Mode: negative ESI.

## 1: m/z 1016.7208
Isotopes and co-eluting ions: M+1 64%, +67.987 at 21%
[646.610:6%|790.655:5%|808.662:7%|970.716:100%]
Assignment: Composition C55H102NO15-; not identified further. Likely class: Sphingolipids. Confidence 0.99. Elutes at 534 s. Collision energy 35.
Peak assignments: m/z 646.610 C42H80NO3- | m/z 790.655 C48H88NO7- | m/z 808.662 C48H90NO8- | m/z 970.716 C54H100NO13- (CH2O2 lost)

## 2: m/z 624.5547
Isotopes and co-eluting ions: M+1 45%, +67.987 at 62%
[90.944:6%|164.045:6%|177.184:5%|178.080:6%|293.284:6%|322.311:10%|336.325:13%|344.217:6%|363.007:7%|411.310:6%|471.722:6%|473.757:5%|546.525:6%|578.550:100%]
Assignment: Composition C38H74NO5-; not identified further. Likely class: Sphingolipids. Confidence 0.99. Elutes at 538 s. Collision energy 35.
Peak assignments: m/z 293.284 C20H37O- | m/z 322.311 C21H40NO- | m/z 336.325 C22H42NO- | m/z 411.310 C24H43O5- | m/z 546.525 C36H68NO2- (C2H6O3 lost) | m/z 578.550 C37H72NO3- (CH2O2 lost)

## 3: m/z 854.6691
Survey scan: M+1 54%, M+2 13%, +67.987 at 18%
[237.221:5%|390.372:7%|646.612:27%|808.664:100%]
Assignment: Composition C49H92NO10-; not identified further. Confidence 1.00. Elutes at 553 s. Collision energy 35.
Peak assignments: m/z 237.221 C16H29O- | m/z 390.372 C26H48NO- | m/z 646.612 C42H80NO3- | m/z 808.664 C48H90NO8- (CH2O2 lost)

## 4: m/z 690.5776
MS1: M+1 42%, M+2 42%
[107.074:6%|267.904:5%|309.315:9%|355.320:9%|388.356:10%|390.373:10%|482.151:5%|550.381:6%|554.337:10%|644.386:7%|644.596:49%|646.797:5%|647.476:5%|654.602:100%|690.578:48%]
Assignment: Ion C40H81ClNO5-, likely [M+Cl]- of C40H81NO5; structure open. Likely class: Sphingolipids. Confidence 0.93. Elutes at 555 s. Collision energy 35.
Peak assignments: m/z 309.315 C21H41O- | m/z 355.320 C22H43O3- | m/z 654.602 C40H80NO5- (HCl lost) | m/z 690.578 precursor

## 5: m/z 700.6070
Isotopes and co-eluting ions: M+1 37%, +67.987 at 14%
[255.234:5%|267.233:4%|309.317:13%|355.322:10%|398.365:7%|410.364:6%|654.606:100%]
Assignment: Ion C41H82NO7-, likely [M+HCOO]- of C40H81NO5; structure open. Likely class: Sphingolipids. Confidence 0.97. Elutes at 561 s. Collision energy 35.
Peak assignments: m/z 255.234 C16H31O2- | m/z 267.233 C17H31O2- | m/z 309.317 C21H41O- | m/z 355.322 C22H43O3- | m/z 398.365 C24H48NO3- | m/z 410.364 C25H48NO3- | m/z 654.606 C40H80NO5- (CH2O2 lost)

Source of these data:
Organism or sample type: Homo sapiens
MS platform: Obitrap ID-X Tribrid
Study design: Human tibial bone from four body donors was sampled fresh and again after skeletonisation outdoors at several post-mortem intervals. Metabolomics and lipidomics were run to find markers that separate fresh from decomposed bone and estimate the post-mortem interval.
Run details: clinical group: deceased body donor; decomposition stage: Skeletonised; time: 790 days post-mortem; material: tibial bone; method: HILIC, negative ESI, metabolomics
Dataset: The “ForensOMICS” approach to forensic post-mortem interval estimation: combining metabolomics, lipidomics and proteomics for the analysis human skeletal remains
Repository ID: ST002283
